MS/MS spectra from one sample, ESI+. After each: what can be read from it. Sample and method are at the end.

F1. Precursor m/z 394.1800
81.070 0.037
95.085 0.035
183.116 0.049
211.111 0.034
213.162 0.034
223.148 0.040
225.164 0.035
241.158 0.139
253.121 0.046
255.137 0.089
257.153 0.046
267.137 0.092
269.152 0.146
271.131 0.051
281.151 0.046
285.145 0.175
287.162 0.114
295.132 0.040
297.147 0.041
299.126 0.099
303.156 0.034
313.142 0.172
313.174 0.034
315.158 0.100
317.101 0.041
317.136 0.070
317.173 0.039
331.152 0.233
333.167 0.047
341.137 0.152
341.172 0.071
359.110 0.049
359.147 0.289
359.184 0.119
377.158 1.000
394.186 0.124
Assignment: No confident match or formula. Retention 393 s.

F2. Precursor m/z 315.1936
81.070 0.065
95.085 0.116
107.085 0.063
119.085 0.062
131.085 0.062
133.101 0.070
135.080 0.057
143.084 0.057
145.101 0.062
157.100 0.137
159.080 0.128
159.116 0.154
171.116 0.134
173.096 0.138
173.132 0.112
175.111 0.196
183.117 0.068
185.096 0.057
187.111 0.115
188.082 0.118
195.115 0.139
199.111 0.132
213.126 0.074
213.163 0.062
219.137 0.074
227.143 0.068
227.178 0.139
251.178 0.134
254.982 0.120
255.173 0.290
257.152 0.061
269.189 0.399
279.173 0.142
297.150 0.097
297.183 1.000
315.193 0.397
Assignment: Composition C20H27O3+; not identified further. Confidence 1.00. Retention 396 s.
Assigned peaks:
315.193 precursor
297.183 C20H25O2+ (loss of H2O)
279.173 C20H23O+ (loss of 2 H2O)
269.189 C19H25O+ (loss of CH2O2)
257.152 C17H21O2+ (loss of C3H6O)
255.173 C18H23O+ (loss of C2H4O2)
251.178 C19H23+ (loss of CH2O2 + H2O)
227.178 C17H23+ (loss of C3H4O3)
227.143 C16H19O+ (loss of C4H8O2)
219.137 C14H19O2+ (loss of C6H8O)
213.163 C16H21+ (loss of C4H6O3)
213.126 C15H17O+ (loss of C5H10O2)
199.111 C14H15O+ (loss of C6H12O2)
195.115 C15H15+ (loss of C5H12O3)
188.082 C12H12O2+•
187.111 C13H15O+ (loss of C7H12O2)
185.096 C13H13O+ (loss of C7H14O2)
183.117 C14H15+ (loss of C6H12O3)
175.111 C12H15O+ (loss of C8H12O2)
173.132 C13H17+ (loss of C7H10O3)
173.096 C12H13O+ (loss of C8H14O2)
171.116 C13H15+ (loss of C7H12O3)
159.116 C12H15+ (loss of C8H12O3)
159.080 C11H11O+ (loss of C9H16O2)
157.100 C12H13+ (loss of C8H14O3)
145.101 C11H13+ (loss of C9H14O3)
143.084 C11H11+ (loss of C9H16O3)
135.080 C9H11O+ (loss of C11H16O2)
133.101 C10H13+ (loss of C10H14O3)
131.085 C10H11+ (loss of C10H16O3)
119.085 C9H11+ (loss of C11H16O3)
107.085 C8H11+
95.085 C7H11+
81.070 C6H9+

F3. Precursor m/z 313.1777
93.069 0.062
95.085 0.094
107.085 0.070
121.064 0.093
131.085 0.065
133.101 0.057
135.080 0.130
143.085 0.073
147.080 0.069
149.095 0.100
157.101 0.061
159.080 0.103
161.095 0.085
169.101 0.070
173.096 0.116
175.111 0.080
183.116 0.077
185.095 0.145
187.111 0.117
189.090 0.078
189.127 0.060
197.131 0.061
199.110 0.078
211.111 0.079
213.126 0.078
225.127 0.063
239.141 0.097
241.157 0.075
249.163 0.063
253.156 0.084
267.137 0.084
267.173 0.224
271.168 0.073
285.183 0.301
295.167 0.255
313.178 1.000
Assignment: Composition C20H25O3+; not identified further. Confidence 0.99. Retention 398 s.
Assigned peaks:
313.178 precursor
295.167 C20H23O2+ (loss of H2O)
285.183 C19H25O2+ (loss of CO)
271.168 C18H23O2+ (loss of C2H2O)
267.173 C19H23O+ (loss of CH2O2)
267.137 C18H19O2+ (loss of C2H6O)
249.163 C19H21+ (loss of CH2O2 + H2O)
241.157 C17H21O+ (loss of C3H4O2)
239.141 C17H19O+ (loss of C3H6O2)
225.127 C16H17O+ (loss of C4H8O2)
213.126 C15H17O+ (loss of C5H8O2)
211.111 C15H15O+ (loss of C5H10O2)
199.110 C14H15O+ (loss of C6H10O2)
197.131 C15H17+ (loss of C5H8O3)
189.127 C13H17O+ (loss of C7H8O2)
189.090 C12H13O2+ (loss of C8H12O)
187.111 C13H15O+ (loss of C7H10O2)
185.095 C13H13O+ (loss of C7H12O2)
183.116 C14H15+ (loss of C6H10O3)
175.111 C12H15O+ (loss of C8H10O2)
173.096 C12H13O+ (loss of C8H12O2)
169.101 C13H13+ (loss of C7H12O3)
161.095 C11H13O+ (loss of C9H12O2)
159.080 C11H11O+ (loss of C9H14O2)
157.101 C12H13+ (loss of C8H12O3)
149.095 C10H13O+ (loss of C10H12O2)
147.080 C10H11O+ (loss of C10H14O2)
143.085 C11H11+ (loss of C9H14O3)
135.080 C9H11O+ (loss of C11H14O2)
133.101 C10H13+ (loss of C10H12O3)
131.085 C10H11+ (loss of C10H14O3)
121.064 C8H9O+ (loss of C12H16O2)
107.085 C8H11+
95.085 C7H11+
93.069 C7H9+

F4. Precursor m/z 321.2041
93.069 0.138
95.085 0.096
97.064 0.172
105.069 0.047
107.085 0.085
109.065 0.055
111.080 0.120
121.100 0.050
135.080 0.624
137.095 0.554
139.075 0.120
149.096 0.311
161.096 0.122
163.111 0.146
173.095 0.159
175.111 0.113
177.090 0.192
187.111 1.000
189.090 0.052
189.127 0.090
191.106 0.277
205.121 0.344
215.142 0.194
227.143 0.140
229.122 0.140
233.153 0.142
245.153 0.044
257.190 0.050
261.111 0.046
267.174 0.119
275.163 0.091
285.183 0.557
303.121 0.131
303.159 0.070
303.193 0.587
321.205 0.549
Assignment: Composition C19H29O4+; not identified further. Confidence 0.98. Retention 399 s.
Assigned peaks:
321.205 precursor
303.193 C19H27O3+ (loss of H2O)
285.183 C19H25O2+ (loss of 2 H2O)
275.163 C17H23O3+ (loss of C2H6O)
267.174 C19H23O+ (loss of 3 H2O)
257.190 C18H25O+ (loss of CH2O2 + H2O)
245.153 C16H21O2+ (loss of C3H8O2)
233.153 C15H21O2+ (loss of C4H8O2)
227.143 C16H19O+ (loss of C3H10O3)
215.142 C15H19O+ (loss of C4H10O3)
205.121 C13H17O2+ (loss of C6H12O2)
191.106 C12H15O2+ (loss of C7H14O2)
189.127 C13H17O+ (loss of C6H12O3)
189.090 C12H13O2+ (loss of C7H16O2)
187.111 C13H15O+ (loss of C6H14O3)
177.090 C11H13O2+ (loss of C8H16O2)
175.111 C12H15O+ (loss of C7H14O3)
173.095 C12H13O+ (loss of C7H16O3)
163.111 C11H15O+ (loss of C8H14O3)
161.096 C11H13O+ (loss of C8H16O3)
149.096 C10H13O+ (loss of C9H16O3)
139.075 C8H11O2+ (loss of C11H18O2)
137.095 C9H13O+ (loss of C10H16O3)
135.080 C9H11O+ (loss of C10H18O3)
121.100 C9H13+
111.080 C7H11O+
109.065 C7H9O+
107.085 C8H11+
105.069 C8H9+
97.064 C6H9O+
95.085 C7H11+
93.069 C7H9+

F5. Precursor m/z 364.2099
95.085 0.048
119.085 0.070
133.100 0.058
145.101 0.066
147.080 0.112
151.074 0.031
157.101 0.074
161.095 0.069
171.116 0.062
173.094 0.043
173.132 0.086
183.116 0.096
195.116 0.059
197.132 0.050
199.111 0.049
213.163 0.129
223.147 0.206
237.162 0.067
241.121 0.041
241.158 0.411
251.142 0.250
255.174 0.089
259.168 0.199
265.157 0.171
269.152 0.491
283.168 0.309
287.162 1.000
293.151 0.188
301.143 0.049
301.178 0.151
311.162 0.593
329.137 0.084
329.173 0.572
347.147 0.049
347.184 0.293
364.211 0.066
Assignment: Ion C20H30NO5+, likely [M+NH4]+ of C20H26O5; structure open. Confidence 0.99. Retention 401 s.
Assigned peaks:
364.211 precursor
347.184 C20H27O5+ (loss of NH3)
329.173 C20H25O4+ (loss of H2O + NH3)
311.162 C20H23O3+ (loss of 2 H2O + NH3)
301.178 C19H25O3+ (loss of CH5NO2)
301.143 C18H21O4+ (loss of C2H9NO)
293.151 C20H21O2+ (loss of H9NO3)
287.162 C18H23O3+ (loss of C2H7NO2)
283.168 C19H23O2+ (loss of CH7NO3)
269.152 C18H21O2+ (loss of C2H9NO3)
265.157 C19H21O+ (loss of CH9NO4)
259.168 C17H23O2+ (loss of C3H7NO3)
255.174 C18H23O+ (loss of C2H7NO4)
251.142 C18H19O+ (loss of C2H11NO4)
241.158 C17H21O+ (loss of C3H9NO4)
237.162 C18H21+ (loss of C2H9NO5)
223.147 C17H19+ (loss of C3H11NO5)
213.163 C16H21+ (loss of C4H9NO5)
199.111 C14H15O+ (loss of C6H15NO4)
197.132 C15H17+ (loss of C5H13NO5)
195.116 C15H15+ (loss of C5H15NO5)
183.116 C14H15+ (loss of C6H15NO5)
173.132 C13H17+ (loss of C7H13NO5)
171.116 C13H15+ (loss of C7H15NO5)
161.095 C11H13O+
157.101 C12H13+
147.080 C10H11O+
145.101 C11H13+
133.100 C10H13+
119.085 C9H11+
95.085 C7H11+

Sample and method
Source given for the study: environmental samples
Mass spectrometer: Q Exactive
Run details: method: C18 reverse phase, positive mode, Q Exactive; setting: Amazon rain-forest soil; material: soil dissolved organic matter; extract: solid phase extraction (PPL), methanol
Dataset: Soil DOM
Tags: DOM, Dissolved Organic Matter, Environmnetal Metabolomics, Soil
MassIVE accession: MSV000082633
